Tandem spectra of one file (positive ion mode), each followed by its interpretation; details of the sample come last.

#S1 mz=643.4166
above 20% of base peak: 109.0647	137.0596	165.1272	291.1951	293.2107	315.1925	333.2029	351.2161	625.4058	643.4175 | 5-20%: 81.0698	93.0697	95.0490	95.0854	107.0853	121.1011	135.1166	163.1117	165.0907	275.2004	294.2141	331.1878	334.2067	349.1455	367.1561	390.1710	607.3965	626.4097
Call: Ion formula C36H60NaO8+; adduct and structure open. Confidence 0.97. Elutes at 6.8 min.
Peak formulas, by exact mass: 81.0698 C6H9+; 93.0697 C7H9+; 95.0490 C6H7O+; 95.0854 C7H11+; 107.0853 C8H11+; 109.0647 C7H9O+; 135.1166 C10H15+; 137.0596 C8H9O2+; 163.1117 C11H15O+; 165.0907 C10H13O2+; 165.1272 C11H17O+; 275.2004 C18H27O2+; 291.1951 C18H27O3+; 293.2107 C18H29O3+; 315.1925 C18H28NaO3+; 331.1878 C18H28NaO4+; 333.2029 C18H30NaO4+; 351.2161 C20H31O5+; 625.4058 C36H58NaO7+ (H2O lost); 643.4175 C36H60NaO8+ precursor

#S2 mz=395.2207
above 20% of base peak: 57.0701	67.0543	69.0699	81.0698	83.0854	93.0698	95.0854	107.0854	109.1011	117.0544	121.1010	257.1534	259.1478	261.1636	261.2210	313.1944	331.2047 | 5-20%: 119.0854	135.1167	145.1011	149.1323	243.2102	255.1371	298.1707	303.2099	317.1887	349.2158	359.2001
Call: Ion formula probably C25H31O4+. Confidence 0.76. Elutes at 6.8 min.
Peak formulas, by exact mass: 57.0701 C4H9+; 67.0543 C5H7+; 69.0699 C5H9+; 81.0698 C6H9+; 83.0854 C6H11+; 93.0698 C7H9+; 95.0854 C7H11+; 107.0854 C8H11+; 109.1011 C8H13+; 117.0544 C5H9O3+; 119.0854 C9H11+; 135.1167 C10H15+; 145.1011 C11H13+; 149.1323 C11H17+; 243.2102 C18H27+; 255.1371 C17H19O2+; 257.1534 C17H21O2+; 259.1478 C20H19+; 261.1636 C20H21+; 298.1707 C23H22+•; 303.2099 C23H27+ (C2H4O4 lost); 313.1944 C24H25+ (CH6O4 lost); 317.1887 C23H25O+ (C2H6O3 lost); 331.2047 C24H27O+ (CH2O2 + H2O lost); 349.2158 C24H29O2+ (CH2O2 lost); 359.2001 C25H27O2+ (2 H2O lost)

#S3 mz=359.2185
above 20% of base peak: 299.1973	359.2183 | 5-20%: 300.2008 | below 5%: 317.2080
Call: Ion C20H32NaO4+, likely [M+Na]+ of C20H32O4; structure open. Confidence 0.98. Elutes at 7.1 min.
Candidates for C20H32O4 [M+Na]+, with the chance of each: 8-acetyloxyoctadeca-9,12,15-trienoic acid, CCC=CCC=CCC=CC(CCCCCCC(=O)O)OC(C)=O, p=0.15; CC(=O)OC1(C)CCC2C3CCC(CC(=O)O)C(C)C3CCC21C, p=0.08; 9-acetyloxyoctadeca-10,12,15-trienoic acid, CCC=CCC=CC=CC(CCCCCCCC(=O)O)OC(C)=O, p=0.08; CC(=O)OC1CC(C)C2(CCCC(=O)O2)C2(C)CCCC(C)(C)C12, p=0.04; other, p=0.65
Peak formulas, by exact mass: 299.1973 C18H28NaO2+ (C2H4O2 lost); 359.2183 C20H32NaO4+ precursor

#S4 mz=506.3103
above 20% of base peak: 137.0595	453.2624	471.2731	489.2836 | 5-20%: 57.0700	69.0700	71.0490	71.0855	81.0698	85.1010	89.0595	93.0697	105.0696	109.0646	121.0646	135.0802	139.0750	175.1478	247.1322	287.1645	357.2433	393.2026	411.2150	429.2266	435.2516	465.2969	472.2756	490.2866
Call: Ion C28H44NO7+, likely [M+NH4]+ of C28H40O7; structure open. Confidence 0.98. Elutes at 6.9 min.
Candidates for C28H40O7 [M+NH4]+, with the chance of each: Cochlioquinone e, CCC(C)C(=O)C(C)C1=CC(=O)C2=C(OC3(C)CCC4OC(C(C)(C)O)CC(O)C4(C)C3C2)C1=O, p=0.05; Spiroterreusnoid C, C=C1CC2C3(C)CCC4(OC(C)C(C)O4)C(C)(C)C3C(=O)C(O)C2(C)C2C(=O)OC(C)C(=O)C12C, p=0.05; Viscosalactone B, CC1=C(CO)C(=O)OC(C(C)C2CCC3C4CC5OC56C(O)C(O)CC(=O)C6(C)C4CCC23C)C1, p=0.04; Cochlioquinone c, CCC(C)C(=O)C(C)C1=CC(=O)C2=C(OC3(C)CCC4OC(C(C)(C)O)CCC4(C)C3C2O)C1=O, p=0.04; other, p=0.82
Peak formulas, by exact mass: 57.0700 C4H9+; 69.0700 C5H9+; 71.0490 C4H7O+; 71.0855 C5H11+; 81.0698 C6H9+; 85.1010 C6H13+; 93.0697 C7H9+; 105.0696 C8H9+; 109.0646 C7H9O+; 121.0646 C8H9O+; 135.0802 C9H11O+; 137.0595 C8H9O2+; 139.0750 C8H11O2+; 175.1478 C13H19+; 247.1322 C15H19O3+; 287.1645 C18H23O3+; 411.2150 C25H31O5+ (C3H13NO2 lost); 429.2266 C25H33O6+ (C3H11NO lost); 435.2516 C28H35O4+ (H9NO3 lost); 453.2624 C28H37O5+ (2 H2O + NH3 lost); 471.2731 C28H39O6+ (H2O + NH3 lost); 489.2836 C28H41O7+ (NH3 lost)

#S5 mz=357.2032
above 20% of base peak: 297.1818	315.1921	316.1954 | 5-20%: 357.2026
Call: Ion C20H30NaO4+, likely [M+Na]+ of C20H30O4; structure open. Confidence 0.93. Elutes at 6.7 min.
Peak formulas, by exact mass: 297.1818 C18H26NaO2+ (C2H4O2 lost); 315.1921 C18H28NaO3+ (C2H2O lost); 357.2026 C20H30NaO4+ precursor

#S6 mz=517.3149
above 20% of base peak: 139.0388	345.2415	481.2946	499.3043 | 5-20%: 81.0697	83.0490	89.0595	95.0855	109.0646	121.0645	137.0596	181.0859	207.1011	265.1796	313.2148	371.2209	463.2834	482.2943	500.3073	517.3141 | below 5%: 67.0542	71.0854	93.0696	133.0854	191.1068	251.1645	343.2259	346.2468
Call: Ion formula C30H45O7+; adduct and structure open. Confidence 0.99. Elutes at 6.9 min.
Peak formulas, by exact mass: 67.0542 C5H7+; 71.0854 C5H11+; 81.0697 C6H9+; 83.0490 C5H7O+; 93.0696 C7H9+; 95.0855 C7H11+; 109.0646 C7H9O+; 121.0645 C8H9O+; 137.0596 C8H9O2+; 139.0388 C7H7O3+; 181.0859 C10H13O3+; 191.1068 C12H15O2+; 207.1011 C12H15O3+; 251.1645 C15H23O3+; 265.1796 C16H25O3+; 313.2148 C21H29O2+; 343.2259 C22H31O3+; 345.2415 C22H33O3+; 371.2209 C23H31O4+; 463.2834 C30H39O4+ (3 H2O lost); 481.2946 C30H41O5+ (2 H2O lost); 499.3043 C30H43O6+ (H2O lost); 517.3141 C30H45O7+ precursor

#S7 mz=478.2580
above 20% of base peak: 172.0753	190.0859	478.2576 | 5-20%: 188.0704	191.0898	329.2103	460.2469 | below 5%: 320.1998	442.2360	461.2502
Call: Ion formula probably C29H36NO5+. Confidence 0.89. Elutes at 6.6 min.
Peak formulas, by exact mass: 172.0753 C11H10NO+; 188.0704 C11H10NO2+; 190.0859 C11H12NO2+; 320.1998 C22H26NO+; 329.2103 C21H29O3+; 460.2469 C29H34NO4+ (H2O lost); 478.2576 C29H36NO5+ precursor

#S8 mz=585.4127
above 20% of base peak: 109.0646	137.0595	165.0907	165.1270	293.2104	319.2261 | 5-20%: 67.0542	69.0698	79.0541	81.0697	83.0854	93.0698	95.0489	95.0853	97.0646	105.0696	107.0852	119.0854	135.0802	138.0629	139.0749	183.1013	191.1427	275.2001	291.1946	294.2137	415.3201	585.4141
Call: Ion formula C36H57O6+; adduct and structure open. Confidence 0.96. Elutes at 7.0 min.
Peak formulas, by exact mass: 67.0542 C5H7+; 69.0698 C5H9+; 79.0541 C6H7+; 81.0697 C6H9+; 83.0854 C6H11+; 93.0698 C7H9+; 95.0489 C6H7O+; 95.0853 C7H11+; 97.0646 C6H9O+; 105.0696 C8H9+; 107.0852 C8H11+; 109.0646 C7H9O+; 119.0854 C9H11+; 135.0802 C9H11O+; 137.0595 C8H9O2+; 139.0749 C8H11O2+; 165.0907 C10H13O2+; 165.1270 C11H17O+; 183.1013 C10H15O3+; 191.1427 C13H19O+; 275.2001 C18H27O2+; 291.1946 C18H27O3+; 293.2104 C18H29O3+; 319.2261 C20H31O3+; 415.3201 C27H43O3+; 585.4141 C36H57O6+ precursor

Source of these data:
Sample origin: Alternaria
Instrument: Q Exactive
Sample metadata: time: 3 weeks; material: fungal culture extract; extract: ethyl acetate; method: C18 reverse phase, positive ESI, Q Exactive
Title: Chemical and Genetic Fungal Diversity
